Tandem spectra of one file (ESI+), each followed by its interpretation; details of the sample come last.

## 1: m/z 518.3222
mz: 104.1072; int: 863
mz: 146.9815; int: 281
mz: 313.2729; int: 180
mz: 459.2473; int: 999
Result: Lipid LPC 16:0 (C24H50NO7P, [M+Na]+), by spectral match. Branching and the place of the chain on the backbone are not determined. Compound class: lysophosphatidylcholine. tR 322 s.
Assigned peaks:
- 104.1072 = C5H14NO+
- 146.9815 = C2H5NaO4P+
- 313.2729 = C19H37O3+
- 459.2473 = C21H41NaO7P+ (loss of C3H9N)

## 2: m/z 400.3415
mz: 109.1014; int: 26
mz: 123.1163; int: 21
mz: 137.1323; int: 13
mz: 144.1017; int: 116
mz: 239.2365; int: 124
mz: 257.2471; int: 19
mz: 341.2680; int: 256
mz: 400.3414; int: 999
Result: CAR 16:0, C23H46NO4, [M]+ (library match). (acylcarnitine). tR 323 s.
Assigned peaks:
- 144.1017 = C7H14NO2+
- 239.2365 = C16H31O+
- 257.2471 = C16H33O2+
- 341.2680 = C20H37O4+ (loss of C3H9N)
- 400.3414 = C23H46NO4+ precursor

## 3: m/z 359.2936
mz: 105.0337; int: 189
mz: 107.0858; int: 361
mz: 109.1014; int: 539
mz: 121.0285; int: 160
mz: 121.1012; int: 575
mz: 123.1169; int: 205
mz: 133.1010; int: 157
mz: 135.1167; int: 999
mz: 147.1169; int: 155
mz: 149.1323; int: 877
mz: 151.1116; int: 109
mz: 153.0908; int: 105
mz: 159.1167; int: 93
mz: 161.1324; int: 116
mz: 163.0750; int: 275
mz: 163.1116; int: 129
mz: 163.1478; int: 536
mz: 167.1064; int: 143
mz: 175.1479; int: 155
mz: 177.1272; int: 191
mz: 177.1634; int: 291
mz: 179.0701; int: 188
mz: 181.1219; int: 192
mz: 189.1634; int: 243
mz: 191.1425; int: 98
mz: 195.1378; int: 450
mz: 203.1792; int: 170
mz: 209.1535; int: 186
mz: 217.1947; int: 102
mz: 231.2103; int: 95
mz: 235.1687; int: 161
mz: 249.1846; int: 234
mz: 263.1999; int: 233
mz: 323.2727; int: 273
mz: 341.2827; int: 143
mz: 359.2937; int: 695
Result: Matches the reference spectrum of Lithocholic acid. Formula C24H40O3, ion [M+H-H2O]+, structure CC(CCC(=O)O)C1CCC2C3CCC4CC(O)CCC4(C)C3CCC12C. Class: Lipids and lipid-like molecules / Steroids and steroid derivatives. tR 340 s.
Assigned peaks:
- 107.0858 = C8H11+
- 109.1014 = C8H13+
- 121.1012 = C9H13+
- 123.1169 = C9H15+
- 133.1010 = C10H13+
- 135.1167 = C10H15+
- 147.1169 = C11H15+
- 149.1323 = C11H17+
- 151.1116 = C10H15O+
- 153.0908 = C9H13O2+
- 161.1324 = C12H17+
- 163.0750 = C10H11O2+
- 163.1116 = C11H15O+
- 163.1478 = C12H19+
- 167.1064 = C10H15O2+
- 175.1479 = C13H19+
- 177.1272 = C12H17O+
- 177.1634 = C13H21+
- 181.1219 = C11H17O2+
- 189.1634 = C14H21+
- 191.1425 = C13H19O+
- 195.1378 = C12H19O2+
- 203.1792 = C15H23+
- 209.1535 = C13H21O2+
- 217.1947 = C16H25+
- 231.2103 = C17H27+
- 235.1687 = C15H23O2+
- 249.1846 = C16H25O2+
- 263.1999 = C17H27O2+ (loss of C7H12)
- 323.2727 = C24H35+ (loss of 2 H2O)
- 341.2827 = C24H37O+ (loss of H2O)
- 359.2937 = C24H39O2+ precursor

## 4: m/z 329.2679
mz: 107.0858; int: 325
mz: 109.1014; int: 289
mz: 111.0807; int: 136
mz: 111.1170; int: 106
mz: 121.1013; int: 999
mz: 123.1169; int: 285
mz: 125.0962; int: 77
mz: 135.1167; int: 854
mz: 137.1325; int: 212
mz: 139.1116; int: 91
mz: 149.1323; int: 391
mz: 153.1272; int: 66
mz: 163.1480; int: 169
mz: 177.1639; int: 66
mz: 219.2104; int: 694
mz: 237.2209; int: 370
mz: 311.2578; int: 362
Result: [M+H]+ of C19H36O4. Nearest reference: MG 16:1; the fit is partial. The chain is known only by its carbons and double bonds. Belongs to monoacylglycerol. tR 358 s.
Assigned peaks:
- 107.0858 = C8H11+
- 109.1014 = C8H13+
- 111.0807 = C7H11O+
- 111.1170 = C8H15+
- 121.1013 = C9H13+
- 123.1169 = C9H15+
- 125.0962 = C8H13O+
- 135.1167 = C10H15+
- 137.1325 = C10H17+
- 139.1116 = C9H15O+
- 149.1323 = C11H17+
- 163.1480 = C12H19+
- 177.1639 = C13H21+
- 219.2104 = C16H27+
- 237.2209 = C16H29O+ (loss of C3H8O3)
- 311.2578 = C19H35O3+ (loss of H2O)

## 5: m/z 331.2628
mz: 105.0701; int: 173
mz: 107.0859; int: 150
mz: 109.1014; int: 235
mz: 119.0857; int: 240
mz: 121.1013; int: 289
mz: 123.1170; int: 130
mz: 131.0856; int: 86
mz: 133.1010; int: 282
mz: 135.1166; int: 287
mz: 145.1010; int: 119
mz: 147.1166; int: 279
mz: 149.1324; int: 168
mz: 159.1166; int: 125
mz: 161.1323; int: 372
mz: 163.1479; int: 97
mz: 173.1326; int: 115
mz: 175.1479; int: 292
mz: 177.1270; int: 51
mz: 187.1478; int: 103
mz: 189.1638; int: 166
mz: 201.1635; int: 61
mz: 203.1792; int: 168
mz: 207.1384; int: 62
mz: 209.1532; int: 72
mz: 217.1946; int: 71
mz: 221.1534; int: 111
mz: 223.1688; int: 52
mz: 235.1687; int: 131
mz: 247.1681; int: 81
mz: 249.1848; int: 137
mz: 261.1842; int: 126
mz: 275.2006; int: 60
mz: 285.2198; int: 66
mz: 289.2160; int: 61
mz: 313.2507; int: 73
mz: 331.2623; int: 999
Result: Lipid FA 22:5 (C22H34O2, [M+H]+), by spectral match. The chain is known only by its carbons and double bonds. Class: fatty acid. tR 401 s.
Assigned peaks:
- 105.0701 = C8H9+
- 107.0859 = C8H11+
- 109.1014 = C8H13+
- 119.0857 = C9H11+
- 121.1013 = C9H13+
- 123.1170 = C9H15+
- 131.0856 = C10H11+
- 133.1010 = C10H13+
- 135.1166 = C10H15+
- 145.1010 = C11H13+
- 147.1166 = C11H15+
- 149.1324 = C11H17+
- 159.1166 = C12H15+
- 161.1323 = C12H17+
- 163.1479 = C12H19+
- 173.1326 = C13H17+
- 175.1479 = C13H19+
- 187.1478 = C14H19+
- 189.1638 = C14H21+
- 203.1792 = C15H23+
- 207.1384 = C13H19O2+
- 209.1532 = C13H21O2+
- 217.1946 = C16H25+
- 221.1534 = C14H21O2+
- 223.1688 = C14H23O2+
- 235.1687 = C15H23O2+ (loss of C7H12)
- 247.1681 = C16H23O2+ (loss of C6H12)
- 249.1848 = C16H25O2+ (loss of C6H10)
- 261.1842 = C17H25O2+ (loss of C5H10)
- 275.2006 = C18H27O2+ (loss of C4H8)
- 285.2198 = C20H29O+ (loss of C2H6O)
- 289.2160 = C19H29O2+ (loss of C3H6)
- 331.2623 = C22H35O2+ precursor

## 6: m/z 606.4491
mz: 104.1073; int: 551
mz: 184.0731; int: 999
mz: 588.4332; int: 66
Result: LPC 24:1, C32H64NO7P, [M+H]+; lysophosphatidylcholine by its class-specific fragments. tR 431 s.
Assigned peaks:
- 104.1073 = C5H14NO+
- 184.0731 = C5H15NO4P+

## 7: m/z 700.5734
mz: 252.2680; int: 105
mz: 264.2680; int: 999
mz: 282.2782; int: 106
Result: HexCer 18:1;O2/16:0, C40H77NO8, [M+H]+; hexosylceramide by its class-specific fragments. tR 492 s.
Assigned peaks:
- 252.2680 = C17H34N+
- 264.2680 = C18H34N+
- 282.2782 = C18H36NO+

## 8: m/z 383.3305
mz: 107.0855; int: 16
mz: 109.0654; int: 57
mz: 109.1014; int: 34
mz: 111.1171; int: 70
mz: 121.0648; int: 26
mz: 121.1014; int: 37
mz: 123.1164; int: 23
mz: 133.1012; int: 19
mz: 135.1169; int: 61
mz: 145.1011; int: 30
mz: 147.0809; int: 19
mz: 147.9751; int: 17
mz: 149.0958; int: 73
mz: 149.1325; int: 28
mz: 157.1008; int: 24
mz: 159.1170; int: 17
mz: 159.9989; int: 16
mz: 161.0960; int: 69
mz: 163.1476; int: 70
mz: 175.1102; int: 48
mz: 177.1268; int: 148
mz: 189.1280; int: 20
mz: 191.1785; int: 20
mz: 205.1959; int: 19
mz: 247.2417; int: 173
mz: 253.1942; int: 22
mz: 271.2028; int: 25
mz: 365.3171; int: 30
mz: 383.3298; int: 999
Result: [M+H]+ of C27H42O. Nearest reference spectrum Cholest-4,6-Dien-3-One, CC(C)CCCC(C)C1CCC2C3C=CC4=CC(=O)CCC4(C)C3CCC12C; the fit is partial, so an isomer is as likely. Class: Lipids and lipid-like molecules / Steroids and steroid derivatives. tR 493 s.
Assigned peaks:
- 107.0855 = C8H11+
- 109.0654 = C7H9O+
- 109.1014 = C8H13+
- 111.1171 = C8H15+
- 121.1014 = C9H13+
- 123.1164 = C9H15+
- 133.1012 = C10H13+
- 135.1169 = C10H15+
- 145.1011 = C11H13+
- 149.0958 = C10H13O+
- 149.1325 = C11H17+
- 157.1008 = C12H13+
- 159.1170 = C12H15+
- 161.0960 = C11H13O+
- 163.1476 = C12H19+
- 189.1280 = C13H17O+
- 191.1785 = C14H23+
- 247.2417 = C18H31+
- 383.3298 = C27H43O+ precursor

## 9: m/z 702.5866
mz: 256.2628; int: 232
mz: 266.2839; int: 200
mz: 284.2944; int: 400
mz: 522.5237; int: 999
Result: C40H79NO8, [M+H]+: HexCer 34:0;O2 or an isomer (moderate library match). (hexosylceramide). tR 501 s.
Assigned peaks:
- 256.2628 = C16H34NO+
- 266.2839 = C18H36N+
- 284.2944 = C18H38NO+
- 522.5237 = C34H68NO2+

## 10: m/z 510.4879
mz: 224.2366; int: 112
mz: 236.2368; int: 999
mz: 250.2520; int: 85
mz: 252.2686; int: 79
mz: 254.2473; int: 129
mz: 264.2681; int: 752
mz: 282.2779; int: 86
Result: ceramide; Cer 32:1;O2; C32H63NO3; [M+H]+. tR 504 s.
Assigned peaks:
- 224.2366 = C15H30N+
- 236.2368 = C16H30N+
- 250.2520 = C17H32N+
- 252.2686 = C17H34N+
- 254.2473 = C16H32NO+
- 264.2681 = C18H34N+
- 282.2779 = C18H36NO+

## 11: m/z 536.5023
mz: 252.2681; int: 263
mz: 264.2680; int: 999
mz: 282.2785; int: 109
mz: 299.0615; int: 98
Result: Cer 18:1;O2/16:1, C34H65NO3, [M+H]+; ceramide by its class-specific fragments. tR 514 s.
Assigned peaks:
- 252.2681 = C17H34N+
- 264.2680 = C18H34N+
- 282.2785 = C18H36NO+

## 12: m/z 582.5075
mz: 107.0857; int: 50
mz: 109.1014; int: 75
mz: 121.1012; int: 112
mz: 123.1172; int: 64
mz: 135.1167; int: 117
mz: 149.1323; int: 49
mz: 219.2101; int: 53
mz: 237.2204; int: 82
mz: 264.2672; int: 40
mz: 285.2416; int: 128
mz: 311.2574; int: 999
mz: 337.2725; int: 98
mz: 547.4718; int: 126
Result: Head-group and chain ions give diacylglycerol: DG 16:1_16:1, C35H64O5, [M+NH4]+. tR 525 s.
Assigned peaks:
- 107.0857 = C8H11+
- 109.1014 = C8H13+
- 121.1012 = C9H13+
- 123.1172 = C9H15+
- 135.1167 = C10H15+
- 149.1323 = C11H17+
- 219.2101 = C16H27+
- 237.2204 = C16H29O+
- 264.2672 = C18H34N+
- 285.2416 = C17H33O3+
- 311.2574 = C19H35O3+
- 337.2725 = C21H37O3+
- 547.4718 = C35H63O4+ (loss of H2O + NH3)

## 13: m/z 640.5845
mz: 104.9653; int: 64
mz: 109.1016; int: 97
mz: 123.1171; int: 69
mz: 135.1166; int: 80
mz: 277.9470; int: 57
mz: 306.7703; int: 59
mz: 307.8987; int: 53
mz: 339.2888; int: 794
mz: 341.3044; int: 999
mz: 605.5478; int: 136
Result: diacylglycerol; DG 18:0_18:1; C39H74O5; [M+NH4]+. Double-bond positions are not determined. tR 597 s.
Assigned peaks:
- 109.1016 = C8H13+
- 123.1171 = C9H15+
- 135.1166 = C10H15+
- 339.2888 = C21H39O3+
- 341.3044 = C21H41O3+
- 605.5478 = C39H73O4+ (loss of H2O + NH3)

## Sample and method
Listed for the study as a whole: Homo sapiens, Felis catus
Instrument: qExactive
Method: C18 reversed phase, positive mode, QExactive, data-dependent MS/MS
Extract: 70% methanol swab extract
Title: Fermentation Festival Samples GNPS
